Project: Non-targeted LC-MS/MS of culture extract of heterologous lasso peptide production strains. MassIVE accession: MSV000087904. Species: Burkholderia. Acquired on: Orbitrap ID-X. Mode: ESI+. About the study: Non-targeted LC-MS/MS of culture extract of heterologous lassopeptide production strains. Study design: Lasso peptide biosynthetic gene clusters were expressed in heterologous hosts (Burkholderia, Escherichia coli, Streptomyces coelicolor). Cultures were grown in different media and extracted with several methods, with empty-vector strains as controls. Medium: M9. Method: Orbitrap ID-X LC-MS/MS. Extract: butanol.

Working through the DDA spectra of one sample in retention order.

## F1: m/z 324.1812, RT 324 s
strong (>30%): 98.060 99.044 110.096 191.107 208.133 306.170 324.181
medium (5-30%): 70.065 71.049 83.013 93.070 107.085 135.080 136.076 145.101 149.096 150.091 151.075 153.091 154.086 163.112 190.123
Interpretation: Ion formula C17H26NO5+; adduct and structure open. Estimated probability 1.00.
Peak formulas, by exact mass: 70.065 = C4H8N+; 71.049 = C4H7O+; 83.013 = C4H3O2+; 93.070 = C7H9+; 98.060 = C5H8NO+; 99.044 = C5H7O2+; 107.085 = C8H11+; 110.096 = C7H12N+; 135.080 = C9H11O+; 136.076 = C8H10NO+; 145.101 = C11H13+; 149.096 = C10H13O+; 150.091 = C9H12NO+; 151.075 = C9H11O2+; 153.091 = C9H13O2+; 154.086 = C8H12NO2+; 163.112 = C11H15O+; 190.123 = C12H16NO+; 191.107 = C12H15O2+; 208.133 = C12H18NO2+; 306.170 = C17H24NO4+; 324.181 = C17H26NO5+ (precursor)

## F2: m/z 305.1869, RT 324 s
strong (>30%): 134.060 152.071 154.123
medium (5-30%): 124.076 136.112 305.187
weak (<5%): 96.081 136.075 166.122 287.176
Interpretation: Ion C17H25N2O3+, likely [M+H]+ of C17H24N2O3; structure open. Estimated probability 0.89.
Peak formulas, by exact mass: 124.076 = C7H10NO+; 134.060 = C8H8NO+; 136.112 = C9H14N+; 152.071 = C8H10NO2+; 154.123 = C9H16NO+; 305.187 = C17H25N2O3+ (precursor)

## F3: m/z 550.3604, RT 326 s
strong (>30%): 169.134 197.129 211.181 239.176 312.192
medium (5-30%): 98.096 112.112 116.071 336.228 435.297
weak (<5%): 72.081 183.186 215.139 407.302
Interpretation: Ion C28H48N5O6+, likely [M+H]+ of C28H47N5O6; structure open. Class: Carboxylic acids and derivatives. Estimated probability 0.95.
Peak formulas, by exact mass: 98.096 = C6H12N+; 112.112 = C7H14N+; 116.071 = C5H10NO2+; 169.134 = C9H17N2O+; 197.129 = C10H17N2O2+; 211.181 = C12H23N2O+; 215.139 = C10H19N2O3+; 239.176 = C13H23N2O2+; 312.192 = C15H26N3O4+; 336.228 = C18H30N3O3+; 435.297 = C23H39N4O4+

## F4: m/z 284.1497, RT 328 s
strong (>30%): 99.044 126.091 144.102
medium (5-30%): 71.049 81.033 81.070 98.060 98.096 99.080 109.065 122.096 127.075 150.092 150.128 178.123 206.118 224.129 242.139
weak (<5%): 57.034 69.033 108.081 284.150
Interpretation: Ion formula C14H22NO5+; adduct and structure open. Estimated probability 0.94.
Peak formulas, by exact mass: 69.033 = C4H5O+; 71.049 = C4H7O+; 81.033 = C5H5O+; 81.070 = C6H9+; 98.060 = C5H8NO+; 98.096 = C6H12N+; 99.044 = C5H7O2+; 99.080 = C6H11O+; 108.081 = C7H10N+; 109.065 = C7H9O+; 122.096 = C8H12N+; 126.091 = C7H12NO+; 127.075 = C7H11O2+; 144.102 = C7H14NO2+; 150.092 = C9H12NO+; 150.128 = C10H16N+; 178.123 = C11H16NO+; 206.118 = C12H16NO2+; 224.129 = C12H18NO3+; 242.139 = C12H20NO4+; 284.150 = C14H22NO5+ (precursor)

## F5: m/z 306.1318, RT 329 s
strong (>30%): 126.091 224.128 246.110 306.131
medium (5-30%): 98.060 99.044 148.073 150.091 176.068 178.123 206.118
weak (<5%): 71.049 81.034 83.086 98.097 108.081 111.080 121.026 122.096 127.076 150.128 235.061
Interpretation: Ion C14H21NNaO5+, likely [M+Na]+ of C14H21NO5; structure open. Estimated probability 0.93.
Peak formulas, by exact mass: 71.049 = C4H7O+; 83.086 = C6H11+; 98.060 = C5H8NO+; 99.044 = C5H7O2+; 111.080 = C7H11O+; 126.091 = C7H12NO+; 127.076 = C7H11O2+; 148.073 = C7H11NNaO+; 150.091 = C9H12NO+; 150.128 = C10H16N+; 176.068 = C8H11NNaO2+; 178.123 = C11H16NO+; 206.118 = C12H16NO2+; 224.128 = C12H18NO3+; 246.110 = C12H17NNaO3+; 306.131 = C14H21NNaO5+ (precursor)

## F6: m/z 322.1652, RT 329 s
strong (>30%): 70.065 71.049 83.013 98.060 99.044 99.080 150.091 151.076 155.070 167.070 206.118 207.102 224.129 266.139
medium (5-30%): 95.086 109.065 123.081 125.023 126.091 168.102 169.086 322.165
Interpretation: Ion formula C17H24NO5+; adduct and structure open. Estimated probability 0.95.
Peak formulas, by exact mass: 70.065 = C4H8N+; 71.049 = C4H7O+; 83.013 = C4H3O2+; 95.086 = C7H11+; 98.060 = C5H8NO+; 99.044 = C5H7O2+; 99.080 = C6H11O+; 109.065 = C7H9O+; 123.081 = C8H11O+; 125.023 = C6H5O3+; 126.091 = C7H12NO+; 150.091 = C9H12NO+; 151.076 = C9H11O2+; 155.070 = C8H11O3+; 167.070 = C9H11O3+; 168.102 = C9H14NO2+; 169.086 = C9H13O3+; 206.118 = C12H16NO2+; 207.102 = C12H15O3+; 224.129 = C12H18NO3+; 266.139 = C14H20NO4+; 322.165 = C17H24NO5+ (precursor)

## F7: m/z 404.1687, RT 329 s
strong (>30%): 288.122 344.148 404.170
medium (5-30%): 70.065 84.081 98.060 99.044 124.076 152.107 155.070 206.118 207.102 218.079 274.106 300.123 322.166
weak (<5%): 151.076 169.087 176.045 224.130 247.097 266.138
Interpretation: Ion C19H27NNaO7+, likely [M+Na]+ of C19H27NO7; structure open. Estimated probability 0.95.
Peak formulas, by exact mass: 70.065 = C4H8N+; 84.081 = C5H10N+; 98.060 = C5H8NO+; 99.044 = C5H7O2+; 124.076 = C7H10NO+; 152.107 = C9H14NO+; 155.070 = C8H11O3+; 206.118 = C12H16NO2+; 218.079 = C10H13NNaO3+; 247.097 = C14H15O4+; 266.138 = C14H20NO4+; 274.106 = C15H16NO4+; 288.122 = C16H18NO4+; 300.123 = C17H18NO4+; 322.166 = C17H24NO5+; 344.148 = C19H22NO5+; 404.170 = C19H27NNaO7+ (precursor)

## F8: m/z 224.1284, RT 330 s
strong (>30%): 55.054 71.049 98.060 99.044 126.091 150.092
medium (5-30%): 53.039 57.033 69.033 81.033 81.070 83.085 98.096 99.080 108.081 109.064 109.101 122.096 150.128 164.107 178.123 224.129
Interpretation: Ion formula C12H18NO3+; adduct and structure open. Estimated probability 0.99.
Peak formulas, by exact mass: 53.039 = C4H5+; 55.054 = C4H7+; 57.033 = C3H5O+; 69.033 = C4H5O+; 71.049 = C4H7O+; 81.033 = C5H5O+; 81.070 = C6H9+; 83.085 = C6H11+; 98.060 = C5H8NO+; 98.096 = C6H12N+; 99.044 = C5H7O2+; 99.080 = C6H11O+; 108.081 = C7H10N+; 109.064 = C7H9O+; 109.101 = C8H13+; 122.096 = C8H12N+; 126.091 = C7H12NO+; 150.092 = C9H12NO+; 150.128 = C10H16N+; 164.107 = C10H14NO+; 178.123 = C11H16NO+; 224.129 = C12H18NO3+ (precursor)

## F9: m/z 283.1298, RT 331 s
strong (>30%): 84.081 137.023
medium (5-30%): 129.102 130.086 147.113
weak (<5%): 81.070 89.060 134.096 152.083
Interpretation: Ion C13H19N2O5+, likely [M+H]+ of C13H18N2O5; structure open. Estimated probability 0.98.
Peak formulas, by exact mass: 84.081 = C5H10N+; 129.102 = C6H13N2O+; 130.086 = C6H12NO2+; 137.023 = C7H5O3+; 147.113 = C6H15N2O2+
Ranked candidates for C13H18N2O5 [M+H]+: 6-amino-2-[(2,3-dihydroxybenzoyl)amino]hexanoic acid, NCCCCC(NC(=O)c1cccc(O)c1O)C(=O)O: 0.10; 2-amino-6-[(2,3-dihydroxybenzoyl)amino]hexanoic acid, NC(CCCCNC(=O)c1cccc(O)c1O)C(=O)O: 0.10; not listed: 0.80

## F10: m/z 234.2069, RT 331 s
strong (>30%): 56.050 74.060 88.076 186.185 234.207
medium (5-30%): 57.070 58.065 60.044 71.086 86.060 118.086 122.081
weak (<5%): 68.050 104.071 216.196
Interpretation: Ion formula C12H28NO3+; adduct and structure open. Estimated probability 0.99.
Peak formulas, by exact mass: 56.050 = C3H6N+; 57.070 = C4H9+; 58.065 = C3H8N+; 60.044 = C2H6NO+; 71.086 = C5H11+; 74.060 = C3H8NO+; 86.060 = C4H8NO+; 88.076 = C4H10NO+; 118.086 = C5H12NO2+; 122.081 = C4H12NO3+; 186.185 = C11H24NO+; 234.207 = C12H28NO3+ (precursor)

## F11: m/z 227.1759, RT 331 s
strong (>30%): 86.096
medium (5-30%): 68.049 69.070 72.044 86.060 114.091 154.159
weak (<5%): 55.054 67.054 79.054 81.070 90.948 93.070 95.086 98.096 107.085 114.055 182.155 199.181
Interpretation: Ion formula C12H23N2O2+; adduct and structure open. Class: Carboxylic acids and derivatives. Estimated probability 1.00.
Peak formulas, by exact mass: 55.054 = C4H7+; 67.054 = C5H7+; 68.049 = C4H6N+; 69.070 = C5H9+; 72.044 = C3H6NO+; 86.060 = C4H8NO+; 86.096 = C5H12N+; 95.086 = C7H11+; 98.096 = C6H12N+; 114.091 = C6H12NO+; 154.159 = C10H20N+

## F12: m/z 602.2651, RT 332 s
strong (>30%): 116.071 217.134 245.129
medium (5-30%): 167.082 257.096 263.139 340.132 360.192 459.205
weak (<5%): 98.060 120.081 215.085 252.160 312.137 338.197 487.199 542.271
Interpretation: Ion C29H40N5O7S+, likely [M+H]+ of C29H39N5O7S; structure open. Estimated probability 1.00.
Peak formulas, by exact mass: 116.071 = C5H10NO2+; 167.082 = C8H11N2O2+; 217.134 = C13H17N2O+; 245.129 = C14H17N2O2+; 263.139 = C14H19N2O3+; 340.132 = C15H22N3O4S+; 459.205 = C23H31N4O4S+
Ranked candidates for C29H39N5O7S [M+H]+: CSCCC(NC(=O)C1CCC(=O)N1)C(=O)N1CCCC1C(=O)NC(Cc1ccccc1)C(=O)N1CCCC1C(=O)O (in silico): 0.22; not listed: 0.78

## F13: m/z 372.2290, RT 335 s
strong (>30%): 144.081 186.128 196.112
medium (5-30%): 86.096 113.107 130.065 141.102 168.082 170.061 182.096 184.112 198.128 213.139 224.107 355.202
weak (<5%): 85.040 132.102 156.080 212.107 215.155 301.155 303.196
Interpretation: Ion C21H30N3O3+, likely [M+H]+ of C21H29N3O3; structure open. Estimated probability 1.00.
Peak formulas, by exact mass: 85.040 = C3H5N2O+; 86.096 = C5H12N+; 113.107 = C6H13N2+; 130.065 = C9H8N+; 141.102 = C7H13N2O+; 144.081 = C10H10N+; 170.061 = C11H8NO+; 182.096 = C13H12N+; 184.112 = C13H14N+; 186.128 = C13H16N+; 196.112 = C14H14N+; 198.128 = C14H16N+; 212.107 = C14H14NO+; 213.139 = C14H17N2+; 224.107 = C15H14NO+; 301.155 = C17H21N2O3+; 355.202 = C21H27N2O3+

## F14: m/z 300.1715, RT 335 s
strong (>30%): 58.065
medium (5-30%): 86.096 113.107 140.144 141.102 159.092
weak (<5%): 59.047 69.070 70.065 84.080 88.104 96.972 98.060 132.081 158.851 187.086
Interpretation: Tentative composition C17H22N3O2+. Another ion of the same compound would help confirm this. Estimated probability 0.71.
Peak formulas, by exact mass: 58.065 = C3H8N+; 86.096 = C5H12N+; 113.107 = C6H13N2+; 140.144 = C9H18N+; 141.102 = C7H13N2O+; 159.092 = C10H11N2+

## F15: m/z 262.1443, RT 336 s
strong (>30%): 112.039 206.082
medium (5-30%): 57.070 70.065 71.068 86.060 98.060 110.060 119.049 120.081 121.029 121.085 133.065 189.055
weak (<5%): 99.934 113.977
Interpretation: Ion formula C15H20NO3+; adduct and structure open. Estimated probability 1.00.
Peak formulas, by exact mass: 57.070 = C4H9+; 70.065 = C4H8N+; 86.060 = C4H8NO+; 98.060 = C5H8NO+; 110.060 = C6H8NO+; 112.039 = C5H6NO2+; 119.049 = C8H7O+; 120.081 = C8H10N+; 121.029 = C7H5O2+; 121.085 = C5H13O3+; 133.065 = C9H9O+; 189.055 = C11H9O3+; 206.082 = C11H12NO3+

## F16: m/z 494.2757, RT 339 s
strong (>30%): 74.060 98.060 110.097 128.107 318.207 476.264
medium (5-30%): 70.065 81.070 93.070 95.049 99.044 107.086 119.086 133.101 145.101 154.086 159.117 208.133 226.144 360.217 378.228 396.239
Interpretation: Ion formula C26H40NO8+; adduct and structure open. Estimated probability 1.00.
Peak formulas, by exact mass: 70.065 = C4H8N+; 74.060 = C3H8NO+; 81.070 = C6H9+; 93.070 = C7H9+; 95.049 = C6H7O+; 98.060 = C5H8NO+; 99.044 = C5H7O2+; 107.086 = C8H11+; 110.097 = C7H12N+; 119.086 = C9H11+; 128.107 = C7H14NO+; 133.101 = C10H13+; 145.101 = C11H13+; 154.086 = C8H12NO2+; 159.117 = C12H15+; 208.133 = C12H18NO2+; 226.144 = C12H20NO3+; 318.207 = C19H28NO3+; 360.217 = C21H30NO4+; 378.228 = C21H32NO5+; 396.239 = C21H34NO6+; 476.264 = C26H38NO7+

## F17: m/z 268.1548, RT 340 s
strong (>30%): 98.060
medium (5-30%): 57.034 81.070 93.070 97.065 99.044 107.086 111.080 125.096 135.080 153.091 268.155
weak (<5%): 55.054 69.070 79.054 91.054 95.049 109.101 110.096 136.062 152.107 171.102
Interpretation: Ion formula C14H22NO4+; adduct and structure open. Possibly formed in the source. Estimated probability 0.96.
Peak formulas, by exact mass: 55.054 = C4H7+; 57.034 = C3H5O+; 69.070 = C5H9+; 81.070 = C6H9+; 93.070 = C7H9+; 97.065 = C6H9O+; 98.060 = C5H8NO+; 99.044 = C5H7O2+; 107.086 = C8H11+; 110.096 = C7H12N+; 111.080 = C7H11O+; 125.096 = C8H13O+; 135.080 = C9H11O+; 152.107 = C9H14NO+; 153.091 = C9H13O2+; 268.155 = C14H22NO4+ (precursor)

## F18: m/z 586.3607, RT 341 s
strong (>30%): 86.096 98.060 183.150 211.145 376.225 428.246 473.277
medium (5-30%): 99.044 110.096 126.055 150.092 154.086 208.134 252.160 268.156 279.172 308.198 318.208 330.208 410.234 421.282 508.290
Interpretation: Ion C31H48N5O6+, likely [M+H]+ of C31H47N5O6; structure open. Estimated probability 0.91.
Peak formulas, by exact mass: 86.096 = C5H12N+; 98.060 = C5H8NO+; 99.044 = C5H7O2+; 110.096 = C7H12N+; 126.055 = C6H8NO2+; 150.092 = C9H12NO+; 154.086 = C8H12NO2+; 183.150 = C10H19N2O+; 208.134 = C12H18NO2+; 211.145 = C11H19N2O2+; 252.160 = C14H22NO3+; 268.156 = C15H18N5+; 318.208 = C22H26N2+•; 428.246 = C28H32N2O2+•; 508.290 = C28H38N5O4+
Ranked candidates for C31H47N5O6 [M+H]+: CCC(C)C(N)C(=O)N1CCCC1C(=O)N1CCCC1C(=O)NC(CC(C)C)C(=O)NC(Cc1ccccc1)C(=O)O (in silico): 0.08; CC(C)CC(N)C(=O)N1CCCC1C(=O)N1CCCC1C(=O)NC(CC(C)C)C(=O)NC(Cc1ccccc1)C(=O)O (in silico): 0.05; not listed: 0.87

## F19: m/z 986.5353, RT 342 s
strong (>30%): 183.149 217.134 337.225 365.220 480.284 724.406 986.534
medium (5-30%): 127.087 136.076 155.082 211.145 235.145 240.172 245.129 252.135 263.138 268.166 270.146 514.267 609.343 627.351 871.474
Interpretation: Ion C51H72N9O11+, likely [M+H]+ of C51H71N9O11; structure open. Estimated probability 0.92.
Peak formulas, by exact mass: 127.087 = C6H11N2O+; 136.076 = C8H10NO+; 155.082 = C7H11N2O2+; 183.149 = C10H19N2O+; 211.145 = C11H19N2O2+; 217.134 = C13H17N2O+; 240.172 = C12H22N3O2+; 245.129 = C14H17N2O2+; 263.138 = C14H19N2O3+; 268.166 = C13H22N3O3+; 986.534 = C51H72N9O11+ (precursor)
Ranked candidates for C51H71N9O11 [M+H]+: CCC(C)C(NC(=O)C1CCCN1C(=O)CNC(=O)C1CCCN1C(=O)C(Cc1ccccc1)NC(=O)C1CCCN1C(=O)C(Cc1ccc(O)cc1)NC(=O)C(N)C(C)C)C(=O)N1CCCC1C(=O)O: 0.52; CC(C)CC(NC(=O)C1CCCN1C(=O)CNC(=O)C1CCCN1C(=O)C(Cc1ccccc1)NC(=O)C1CCCN1C(=O)C(Cc1ccc(O)cc1)NC(=O)C(N)C(C)C)C(=O)N1CCCC1C(=O)O (in silico): 0.03; not listed: 0.45

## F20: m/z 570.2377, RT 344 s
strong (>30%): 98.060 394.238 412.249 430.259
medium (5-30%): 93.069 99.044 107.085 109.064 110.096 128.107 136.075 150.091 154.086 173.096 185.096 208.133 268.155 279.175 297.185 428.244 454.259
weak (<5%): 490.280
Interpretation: Ion formula C27H40NO10S+; adduct and structure open. Estimated probability 1.00.
Peak formulas, by exact mass: 93.069 = C7H9+; 98.060 = C5H8NO+; 99.044 = C5H7O2+; 107.085 = C8H11+; 109.064 = C7H9O+; 110.096 = C7H12N+; 128.107 = C7H14NO+; 136.075 = C8H10NO+; 150.091 = C9H12NO+; 154.086 = C8H12NO2+; 173.096 = C12H13O+; 185.096 = C13H13O+; 208.133 = C12H18NO2+; 268.155 = C14H22NO4+; 279.175 = C20H23O+; 297.185 = C20H25O2+; 394.238 = C25H32NO3+; 412.249 = C25H34NO4+; 428.244 = C25H34NO5+; 430.259 = C25H36NO5+; 490.280 = C27H40NO7+

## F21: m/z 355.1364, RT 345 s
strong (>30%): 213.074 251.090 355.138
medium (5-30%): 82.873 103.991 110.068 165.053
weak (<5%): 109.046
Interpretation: Ion C15H24NaO8+, likely [M+Na]+ of C15H24O8; structure open. Estimated probability 0.94.
Peak formulas, by exact mass: 165.053 = C7H10NaO3+; 213.074 = C8H14NaO5+; 251.090 = C11H16NaO5+; 355.138 = C15H24NaO8+ (precursor)
Ranked candidates for C15H24O8 [M+Na]+: CC(O)CC(=O)OC(C)CC(=O)OC(C)CC(=O)OC(C)C=O (in silico): 0.16; not listed: 0.84

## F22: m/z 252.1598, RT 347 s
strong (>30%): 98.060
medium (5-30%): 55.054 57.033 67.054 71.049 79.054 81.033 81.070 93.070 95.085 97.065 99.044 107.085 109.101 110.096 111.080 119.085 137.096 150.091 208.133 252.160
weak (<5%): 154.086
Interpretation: Ion formula C14H22NO3+; adduct and structure open. Estimated probability 0.99.
Peak formulas, by exact mass: 55.054 = C4H7+; 57.033 = C3H5O+; 67.054 = C5H7+; 71.049 = C4H7O+; 79.054 = C6H7+; 81.033 = C5H5O+; 81.070 = C6H9+; 93.070 = C7H9+; 95.085 = C7H11+; 97.065 = C6H9O+; 98.060 = C5H8NO+; 99.044 = C5H7O2+; 107.085 = C8H11+; 109.101 = C8H13+; 110.096 = C7H12N+; 111.080 = C7H11O+; 119.085 = C9H11+; 137.096 = C9H13O+; 150.091 = C9H12NO+; 154.086 = C8H12NO2+; 208.133 = C12H18NO2+; 252.160 = C14H22NO3+ (precursor)

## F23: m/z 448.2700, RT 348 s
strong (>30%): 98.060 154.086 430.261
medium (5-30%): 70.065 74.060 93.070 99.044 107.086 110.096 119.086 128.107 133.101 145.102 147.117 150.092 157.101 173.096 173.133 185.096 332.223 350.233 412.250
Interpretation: Ion formula C25H38NO6+; adduct and structure open. Estimated probability 1.00.
Peak formulas, by exact mass: 70.065 = C4H8N+; 74.060 = C3H8NO+; 93.070 = C7H9+; 98.060 = C5H8NO+; 99.044 = C5H7O2+; 107.086 = C8H11+; 110.096 = C7H12N+; 119.086 = C9H11+; 128.107 = C7H14NO+; 133.101 = C10H13+; 145.102 = C11H13+; 147.117 = C11H15+; 150.092 = C9H12NO+; 154.086 = C8H12NO2+; 157.101 = C12H13+; 173.096 = C12H13O+; 173.133 = C13H17+; 185.096 = C13H13O+; 332.223 = C20H30NO3+; 350.233 = C20H32NO4+

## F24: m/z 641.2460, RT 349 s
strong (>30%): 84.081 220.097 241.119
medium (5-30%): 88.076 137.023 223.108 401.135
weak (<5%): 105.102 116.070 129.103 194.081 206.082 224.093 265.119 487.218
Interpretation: Ion C31H37N4O11+, likely [M+H]+ of C31H36N4O11; structure open. Class: Carboxylic acids and derivatives. Estimated probability 0.99.
Peak formulas, by exact mass: 84.081 = C5H10N+; 88.076 = C4H10NO+; 137.023 = C7H5O3+; 194.081 = C10H12NO3+; 220.097 = C12H14NO3+; 223.108 = C11H15N2O3+; 241.119 = C11H17N2O4+; 401.135 = C20H21N2O7+
Ranked candidates for C31H36N4O11 [M+H]+: O=C(NCCCCC(NC(=O)c1cccc(O)c1O)C(=O)NCCC(O)CNC(=O)c1cccc(O)c1O)c1cccc(O)c1O (in silico): 0.09; O=C(NCCCCC(NC(=O)c1cccc(O)c1O)C(=O)NCCC(CO)NC(=O)c1cccc(O)c1O)c1cccc(O)c1O (in silico): 0.04; not listed: 0.87

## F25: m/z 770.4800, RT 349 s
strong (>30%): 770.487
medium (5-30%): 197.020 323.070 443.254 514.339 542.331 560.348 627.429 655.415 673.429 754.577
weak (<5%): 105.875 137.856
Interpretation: No confident match or formula.
